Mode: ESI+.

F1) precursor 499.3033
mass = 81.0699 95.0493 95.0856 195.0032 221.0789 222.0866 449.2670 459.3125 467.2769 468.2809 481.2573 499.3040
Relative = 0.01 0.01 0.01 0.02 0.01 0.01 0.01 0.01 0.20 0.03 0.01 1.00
label = - [C6H7O+] [C7H11+] - - - - - [C27H40NaO5+] - - [C28H44NaO6+ precursor]
Interpretation: C28H44NaO6+; most likely C28H44O6 as [M+Na]+. No structure assigned. Estimated probability 0.97. RT = 5.9 min

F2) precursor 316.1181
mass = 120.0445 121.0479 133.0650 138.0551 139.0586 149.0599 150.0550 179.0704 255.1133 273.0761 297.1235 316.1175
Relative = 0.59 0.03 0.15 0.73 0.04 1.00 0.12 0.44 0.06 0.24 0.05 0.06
label = [C7H6NO+] - [C9H9O+] [C7H8NO2+] - [C9H9O2+] [C8H8NO2+] [C10H11O3+] - [C15H13O5+] - [C17H18NO5+ precursor]
Interpretation: C17H18NO5+; most likely C17H17NO5 as [M+H]+. No structure assigned. Estimated probability 0.73. RT = 4.2 min

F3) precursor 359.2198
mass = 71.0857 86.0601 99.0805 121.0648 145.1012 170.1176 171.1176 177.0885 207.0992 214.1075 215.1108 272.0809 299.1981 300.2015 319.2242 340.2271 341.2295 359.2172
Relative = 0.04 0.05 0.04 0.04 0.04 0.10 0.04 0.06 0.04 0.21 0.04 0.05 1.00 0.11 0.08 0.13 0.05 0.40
label = - - [C6H11O+] [C8H9O+] - - - [C9H14NaO2+] - - - - [C18H28NaO2+] - - - - [C20H32NaO4+ precursor]
Interpretation: C20H32NaO4+; most likely C20H32O4 as [M+Na]+. No structure assigned. Estimated probability 0.95. RT = 7.1 min.
Ranked candidates for C20H32O4 [M+Na]+: 8-acetyloxyoctadeca-9,12,15-trienoic acid, CCC=CCC=CCC=CC(CCCCCCC(=O)O)OC(C)=O, p=0.15; CC(=O)OC1(C)CCC2C3CCC(CC(=O)O)C(C)C3CCC21C, p=0.08; 9-acetyloxyoctadeca-10,12,15-trienoic acid, CCC=CCC=CC=CC(CCCCCCCC(=O)O)OC(C)=O, p=0.08; CC(=O)OC1CC(C)C2(CCCC(=O)O2)C2(C)CCCC(C)(C)C12, p=0.04; something else, p=0.65

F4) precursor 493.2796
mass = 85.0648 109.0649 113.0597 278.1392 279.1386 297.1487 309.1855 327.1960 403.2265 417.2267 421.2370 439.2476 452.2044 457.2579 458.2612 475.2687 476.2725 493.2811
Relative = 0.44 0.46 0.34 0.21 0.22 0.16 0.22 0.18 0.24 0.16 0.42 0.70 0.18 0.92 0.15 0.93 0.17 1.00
label = [C5H9O+] [C7H9O+] [C6H9O2+] - - - - [C21H27O3+] [C27H31O3+] [C24H33O6+] [C27H33O4+] [C27H35O5+] - [C27H37O6+] - [C27H39O7+] - [C27H41O8+ precursor]
Interpretation: Ion formula C27H41O8+; adduct and structure open. Estimated probability 0.94. RT = 3.8 min

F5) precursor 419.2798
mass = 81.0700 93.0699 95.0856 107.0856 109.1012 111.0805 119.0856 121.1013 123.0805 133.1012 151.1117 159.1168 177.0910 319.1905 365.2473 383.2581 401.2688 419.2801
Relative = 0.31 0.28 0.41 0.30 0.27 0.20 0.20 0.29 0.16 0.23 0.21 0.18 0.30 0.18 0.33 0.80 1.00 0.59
label = [C6H9+] [C7H9+] [C7H11+] [C8H11+] [C8H13+] - [C9H11+] - [C8H11O+] [C10H13+] [C10H15O+] [C12H15+] [C11H13O2+] - [C25H33O2+] [C25H35O3+] [C25H37O4+] [C25H39O5+ precursor]
Interpretation: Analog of Digitoxigenin (CC12CCC(O)CC1CCC1C2CCC2(C)C(C3=CC(=O)OC3)CCC12O); mass difference +44.0262, +C2H4O. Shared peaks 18, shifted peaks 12. Likely C25H38O5, observed as [M+H]+. The scaffold is a hypothesis. RT = 3.6 min

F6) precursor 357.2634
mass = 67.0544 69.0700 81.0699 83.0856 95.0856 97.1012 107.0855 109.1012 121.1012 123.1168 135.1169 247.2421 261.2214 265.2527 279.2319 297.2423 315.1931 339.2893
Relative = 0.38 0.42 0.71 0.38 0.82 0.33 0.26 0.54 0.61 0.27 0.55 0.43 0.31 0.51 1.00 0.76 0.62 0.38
label = [C5H7+] [C5H9+] [C6H9+] [C6H11+] [C7H11+] [C7H13+] [C8H11+] [C8H13+] - [C9H15+] [C10H15+] [C18H31+] [C18H29O+] [C18H33O+] [C18H31O2+] [C18H33O3+] - -
Interpretation: Ion formula C20H37O5+; adduct and structure open. Estimated probability 1.00. RT = 6.5 min

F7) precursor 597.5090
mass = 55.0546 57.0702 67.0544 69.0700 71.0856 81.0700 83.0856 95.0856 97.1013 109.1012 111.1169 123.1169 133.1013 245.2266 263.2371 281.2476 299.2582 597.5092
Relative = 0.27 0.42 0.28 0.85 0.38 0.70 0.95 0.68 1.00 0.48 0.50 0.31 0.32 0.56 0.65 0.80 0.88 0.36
label = [C4H7+] [C4H9+] [C5H7+] [C5H9+] [C5H11+] [C6H9+] [C6H11+] [C7H11+] [C7H13+] [C8H13+] [C8H15+] [C9H15+] [C10H13+] [C18H29+] [C18H31O+] [C18H33O2+] [C18H35O3+] [C36H69O6+ precursor]
Interpretation: Ion formula C36H69O6+; adduct and structure open. Likely class: Fatty Acyls. Estimated probability 0.92. RT = 7.4 min

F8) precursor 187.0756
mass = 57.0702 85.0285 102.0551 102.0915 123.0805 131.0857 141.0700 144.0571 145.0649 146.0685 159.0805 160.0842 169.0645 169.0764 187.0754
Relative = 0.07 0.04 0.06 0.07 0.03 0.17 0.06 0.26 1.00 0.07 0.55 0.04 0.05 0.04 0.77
label = - - - - - [C10H11+] [C11H9+] [C10H8O+•] [C10H9O+] - [C11H11O+] - [C12H9O+] - [C12H11O2+ precursor]
Interpretation: Ion formula C12H11O2+; adduct and structure open. Estimated probability 1.00. RT = 3.9 min

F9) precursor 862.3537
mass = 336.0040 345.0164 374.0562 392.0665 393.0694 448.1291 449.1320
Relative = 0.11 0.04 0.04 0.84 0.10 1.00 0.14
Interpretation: No confident match or formula. RT = 4.6 min

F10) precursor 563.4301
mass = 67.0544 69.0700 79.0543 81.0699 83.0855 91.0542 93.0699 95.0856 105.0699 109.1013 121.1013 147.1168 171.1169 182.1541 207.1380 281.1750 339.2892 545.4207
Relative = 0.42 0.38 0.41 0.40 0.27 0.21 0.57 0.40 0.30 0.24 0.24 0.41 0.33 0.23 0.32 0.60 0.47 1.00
label = [C5H7+] [C5H9+] [C6H7+] [C6H9+] [C6H11+] [C7H7+] [C7H9+] [C7H11+] [C8H9+] [C8H13+] - [C11H15+] [C13H15+] - [C13H19O2+] [C16H25O4+] [C21H39O3+] [C34H57O5+]
Interpretation: Best ion formula, uncertain: C34H59O6+. Estimated probability 0.81. RT = 9.5 min

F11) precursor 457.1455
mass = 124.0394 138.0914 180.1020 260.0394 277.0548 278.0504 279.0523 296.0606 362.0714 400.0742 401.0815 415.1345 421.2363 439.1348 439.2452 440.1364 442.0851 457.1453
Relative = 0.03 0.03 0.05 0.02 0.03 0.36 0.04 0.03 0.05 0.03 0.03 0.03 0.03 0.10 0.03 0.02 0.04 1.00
label = [C6H6NO2+] [C8H12NO+] [C10H14NO2+] [C9H10NO8+] [C10H13O9+] [C9H12NO9+] - [C9H14NO10+] [C13H16NO11+] - [C15H17N2O11+] [C17H23N2O10+] - [C19H23N2O10+] - - - [C19H25N2O11+ precursor]
Interpretation: Formula only (level 4): ion C19H25N2O11+; adduct uncertain. RT = 3.9 min

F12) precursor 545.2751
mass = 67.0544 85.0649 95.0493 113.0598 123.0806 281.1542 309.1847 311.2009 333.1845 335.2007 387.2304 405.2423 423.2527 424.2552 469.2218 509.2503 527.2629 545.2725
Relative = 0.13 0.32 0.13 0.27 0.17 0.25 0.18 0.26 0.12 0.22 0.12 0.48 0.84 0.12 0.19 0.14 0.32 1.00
label = [C5H7+] [C5H9O+] [C6H7O+] [C6H9O2+] [C8H11O+] [C19H21O2+] [C21H25O2+] [C21H27O2+] [C23H25O2+] [C23H27O2+] - [C27H33O3+] [C27H35O4+] - [C27H33O7+] - [C30H39O8+] [C30H41O9+ precursor]
Interpretation: Ion formula C30H41O9+; adduct and structure open. Estimated probability 0.95. RT = 4.6 min

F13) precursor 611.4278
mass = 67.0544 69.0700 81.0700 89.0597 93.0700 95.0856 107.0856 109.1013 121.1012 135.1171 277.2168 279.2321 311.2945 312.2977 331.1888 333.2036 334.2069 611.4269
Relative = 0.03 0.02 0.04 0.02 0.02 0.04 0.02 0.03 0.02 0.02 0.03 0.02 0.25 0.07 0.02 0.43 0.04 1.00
label = [C5H7+] [C5H9+] [C6H9+] - [C7H9+] [C7H11+] - [C8H13+] - [C10H15+] [C18H29O2+] [C18H31O2+] [C20H39O2+] - [C18H28NaO4+] [C18H30NaO4+] - [C36H60NaO6+ precursor]
Interpretation: Ion formula C36H60NaO6+; adduct and structure open. This ion alone may not settle the call. Estimated probability 0.94. RT = 9.0 min

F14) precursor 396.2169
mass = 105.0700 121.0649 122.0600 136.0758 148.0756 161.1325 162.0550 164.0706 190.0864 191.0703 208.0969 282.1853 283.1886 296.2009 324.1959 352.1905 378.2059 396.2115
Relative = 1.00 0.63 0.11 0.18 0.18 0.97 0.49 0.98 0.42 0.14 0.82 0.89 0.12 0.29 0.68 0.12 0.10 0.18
label = [C8H9+] [C8H9O+] [C7H8NO+] [C8H10NO+] [C9H10NO+] [C12H17+] [C9H8NO2+] [C9H10NO2+] [C11H12NO2+] [C11H11O3+] [C11H14NO3+] [C19H24NO+] - [C20H26NO+] [C21H26NO2+] [C22H26NO3+] [C24H28NO3+] -
Interpretation: Best ion formula, uncertain: C24H30NO4+. Estimated probability 0.56. RT = 5.2 min

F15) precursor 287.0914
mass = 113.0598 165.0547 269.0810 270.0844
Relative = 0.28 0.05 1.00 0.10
label = [C6H9O2+] [C9H9O3+] [C16H13O4+] -
Interpretation: C16H15O5+; most likely C16H14O5 as [M+H]+. No structure assigned. Estimated probability 0.95. RT = 6.0 min

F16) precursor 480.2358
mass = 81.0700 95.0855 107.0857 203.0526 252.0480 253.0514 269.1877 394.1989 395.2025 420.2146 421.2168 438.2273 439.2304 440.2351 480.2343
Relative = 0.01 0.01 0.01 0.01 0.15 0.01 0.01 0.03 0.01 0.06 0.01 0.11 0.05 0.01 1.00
label = [C6H9+] [C7H11+] [C8H11+] [C6H12NaO6+] [C9H11NNaO6+] - [C17H26NaO+] [C22H29NNaO4+] - [C24H31NNaO4+] - [C26H32NO5+] - - [C26H35NNaO6+ precursor]
Interpretation: C26H35NNaO6+; most likely C26H35NO6 as [M+Na]+. No structure assigned. Estimated probability 0.94. RT = 5.5 min

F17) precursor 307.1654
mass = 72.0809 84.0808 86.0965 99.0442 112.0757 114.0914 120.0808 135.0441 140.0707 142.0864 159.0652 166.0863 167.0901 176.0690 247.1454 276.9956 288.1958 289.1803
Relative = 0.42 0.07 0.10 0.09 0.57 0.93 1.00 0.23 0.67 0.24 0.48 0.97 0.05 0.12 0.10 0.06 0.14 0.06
label = [C4H10N+] [C5H10N+] [C5H12N+] [C5H7O2+] [C6H10NO+] [C6H12NO+] [C8H10N+] [C8H7O2+] [C7H10NO2+] [C7H12NO2+] [C7H11O4+] [C9H12NO2+] - - - - - -
Interpretation: C16H23N2O4+; most likely C16H22N2O4 as [M+H]+. No structure assigned. Likely class: Carboxylic acids and derivatives. Estimated probability 0.91. RT = 3.8 min.
Ranked candidates for C16H22N2O4 [M+H]+: Acetyl-valyl-phenylalanine, CC(=O)NC(C(=O)NC(Cc1ccccc1)C(=O)O)C(C)C, p=0.15; something else, p=0.85

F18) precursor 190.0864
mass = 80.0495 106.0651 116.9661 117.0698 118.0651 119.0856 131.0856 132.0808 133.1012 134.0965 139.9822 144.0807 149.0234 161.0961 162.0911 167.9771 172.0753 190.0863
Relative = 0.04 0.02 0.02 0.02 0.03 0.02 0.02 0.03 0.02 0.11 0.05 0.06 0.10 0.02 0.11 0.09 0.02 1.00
label = [C5H6N+] [C7H8N+] - [C9H9+] [C8H8N+] [C9H11+] [C10H11+] [C9H10N+] - [C9H12N+] - [C10H10N+] - - [C10H12NO+] - [C11H10NO+] [C11H12NO2+ precursor]
Interpretation: Ion formula C11H12NO2+; adduct and structure open. Estimated probability 0.99. RT = 4.4 min

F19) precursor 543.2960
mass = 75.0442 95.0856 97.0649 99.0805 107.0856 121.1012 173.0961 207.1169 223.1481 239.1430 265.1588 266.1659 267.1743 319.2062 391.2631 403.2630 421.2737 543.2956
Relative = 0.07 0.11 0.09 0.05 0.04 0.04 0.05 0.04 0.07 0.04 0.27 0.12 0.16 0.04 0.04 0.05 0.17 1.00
label = [C3H7O2+] [C7H11+] [C6H9O+] [C6H11O+] [C8H11+] - [C12H13O+] [C16H15+] [C17H19+] [C17H19O+] [C19H21O+] [C19H22O+•] [C19H23O+] [C23H27O+] [C27H35O2+] [C28H35O2+] [C28H37O3+] [C31H43O8+ precursor]
Interpretation: Formula only (level 4): ion C31H43O8+; adduct uncertain. RT = 4.9 min

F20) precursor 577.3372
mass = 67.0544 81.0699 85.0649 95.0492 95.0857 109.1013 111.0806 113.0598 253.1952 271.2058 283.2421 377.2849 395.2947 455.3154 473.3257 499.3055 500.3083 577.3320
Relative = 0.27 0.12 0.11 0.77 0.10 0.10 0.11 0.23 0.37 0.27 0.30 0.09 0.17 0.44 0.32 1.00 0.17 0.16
label = [C5H7+] [C6H9+] [C5H9O+] [C6H7O+] [C7H11+] [C8H13+] [C7H11O+] [C6H9O2+] [C19H25+] [C19H27O+] [C21H31+] [C27H37O+] [C27H39O2+] [C29H43O4+] [C29H45O5+] [C30H43O6+] - [C32H49O9+ precursor]
Interpretation: Ion formula C32H49O9+; adduct and structure open. Estimated probability 0.96. RT = 6.0 min

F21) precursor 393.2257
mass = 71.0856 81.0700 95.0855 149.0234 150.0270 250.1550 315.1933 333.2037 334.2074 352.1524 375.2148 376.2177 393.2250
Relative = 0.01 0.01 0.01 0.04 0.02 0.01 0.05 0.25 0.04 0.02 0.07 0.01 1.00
label = - - - [C8H5O3+] - - [C18H28NaO3+] [C18H30NaO4+] - - [C20H32NaO5+] - [C20H34NaO6+ precursor]
Interpretation: C20H34NaO6+; most likely C20H34O6 as [M+Na]+. No structure assigned. Estimated probability 0.98. RT = 4.7 min

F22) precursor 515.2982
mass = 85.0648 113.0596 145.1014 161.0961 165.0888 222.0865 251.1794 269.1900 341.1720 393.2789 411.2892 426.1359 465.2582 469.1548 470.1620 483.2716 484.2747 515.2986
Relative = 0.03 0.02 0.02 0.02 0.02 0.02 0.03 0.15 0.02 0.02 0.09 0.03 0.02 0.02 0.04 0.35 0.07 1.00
label = [C5H9O+] [C6H9O2+] [C11H13+] [C11H13O+] [C8H14NaO2+] - [C19H23+] [C19H25O+] [C19H26NaO4+] [C27H37O2+] [C27H39O3+] - - - - [C27H40NaO6+] - [C28H44NaO7+ precursor]
Interpretation: C28H44NaO7+; most likely C28H44O7 as [M+Na]+. No structure assigned. Estimated probability 0.92. RT = 5.1 min

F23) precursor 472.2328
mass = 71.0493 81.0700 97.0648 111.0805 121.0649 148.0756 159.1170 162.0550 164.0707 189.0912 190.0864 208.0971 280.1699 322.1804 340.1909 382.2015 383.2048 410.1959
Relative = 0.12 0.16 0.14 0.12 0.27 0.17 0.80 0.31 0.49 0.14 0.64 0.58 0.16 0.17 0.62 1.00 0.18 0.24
label = [C4H7O+] [C6H9+] [C6H9O+] [C7H11O+] [C8H9O+] [C9H10NO+] [C12H15+] [C9H8NO2+] [C9H10NO2+] [C12H13O2+] [C11H12NO2+] [C11H14NO3+] [C19H22NO+] [C21H24NO2+] [C21H26NO3+] [C23H28NO4+] - [C24H28NO5+]
Interpretation: Ion formula C26H34NO7+; adduct and structure open. Estimated probability 0.93. RT = 4.6 min

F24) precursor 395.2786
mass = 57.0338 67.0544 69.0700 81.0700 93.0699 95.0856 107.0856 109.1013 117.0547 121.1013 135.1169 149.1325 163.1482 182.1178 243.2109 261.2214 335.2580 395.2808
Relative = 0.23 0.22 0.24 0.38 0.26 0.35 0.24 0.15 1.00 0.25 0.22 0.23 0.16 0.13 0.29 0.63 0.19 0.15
label = [C3H5O+] [C5H7+] [C5H9+] [C6H9+] [C7H9+] [C7H11+] [C8H11+] [C8H13+] [C5H9O3+] - [C10H15+] [C11H17+] [C12H19+] - [C18H27+] [C18H29O+] [C21H35O3+] [C23H39O5+ precursor]
Interpretation: Ion formula C23H39O5+; adduct and structure open. Likely class: Glycerolipids. Estimated probability 0.98. RT = 6.7 min

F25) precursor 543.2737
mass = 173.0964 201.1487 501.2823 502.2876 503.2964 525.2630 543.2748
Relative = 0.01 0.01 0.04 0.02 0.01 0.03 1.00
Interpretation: Unknown. RT = 4.3 min

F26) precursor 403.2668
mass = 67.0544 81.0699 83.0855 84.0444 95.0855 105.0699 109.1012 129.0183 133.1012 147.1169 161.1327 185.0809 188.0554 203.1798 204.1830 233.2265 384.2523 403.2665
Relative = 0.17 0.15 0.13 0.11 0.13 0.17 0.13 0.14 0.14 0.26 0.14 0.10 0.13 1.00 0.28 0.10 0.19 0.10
label = [C5H7+] [C6H9+] [C6H11+] [C4H6NO+] [C7H11+] [C8H9+] [C8H13+] [C5H5O4+] [C10H13+] [C11H15+] [C12H17+] [C9H13O4+] [C7H10NO5+] - - - - [C17H35N6O5+ precursor]
Interpretation: Best formula C17H34N6O5 as [M+H]+; not identified further. RT = 7.6 min

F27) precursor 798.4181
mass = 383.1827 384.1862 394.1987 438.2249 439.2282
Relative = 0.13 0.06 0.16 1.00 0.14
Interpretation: Unassigned. RT = 5.3 min

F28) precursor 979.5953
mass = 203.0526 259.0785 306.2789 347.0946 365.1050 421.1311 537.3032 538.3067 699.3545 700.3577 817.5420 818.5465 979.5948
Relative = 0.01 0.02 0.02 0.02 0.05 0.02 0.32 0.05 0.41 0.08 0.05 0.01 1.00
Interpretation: No confident match or formula. RT = 9.0 min

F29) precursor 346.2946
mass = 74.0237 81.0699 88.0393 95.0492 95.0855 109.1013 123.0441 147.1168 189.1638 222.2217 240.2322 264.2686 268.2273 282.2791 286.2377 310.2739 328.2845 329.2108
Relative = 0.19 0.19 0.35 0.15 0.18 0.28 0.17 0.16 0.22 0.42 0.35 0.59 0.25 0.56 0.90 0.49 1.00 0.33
label = [C2H4NO2+] [C6H9+] [C3H6NO2+] [C6H7O+] [C7H11+] [C8H13+] [C7H7O2+] [C11H15+] [C14H21+] - [C15H30NO+] [C18H34N+] [C16H30NO2+] [C18H36NO+] [C16H32NO3+] [C19H36NO2+] [C19H38NO3+] -
Interpretation: C19H40NO4+; most likely C19H39NO4 as [M+H]+. No structure assigned. Estimated probability 0.86. RT = 5.0 min

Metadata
Source: Alternaria
Mass spectrometer: Q Exactive
This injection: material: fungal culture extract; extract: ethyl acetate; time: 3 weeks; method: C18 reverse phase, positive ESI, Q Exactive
Dataset: Chemical and Genetic Fungal Diversity
MassIVE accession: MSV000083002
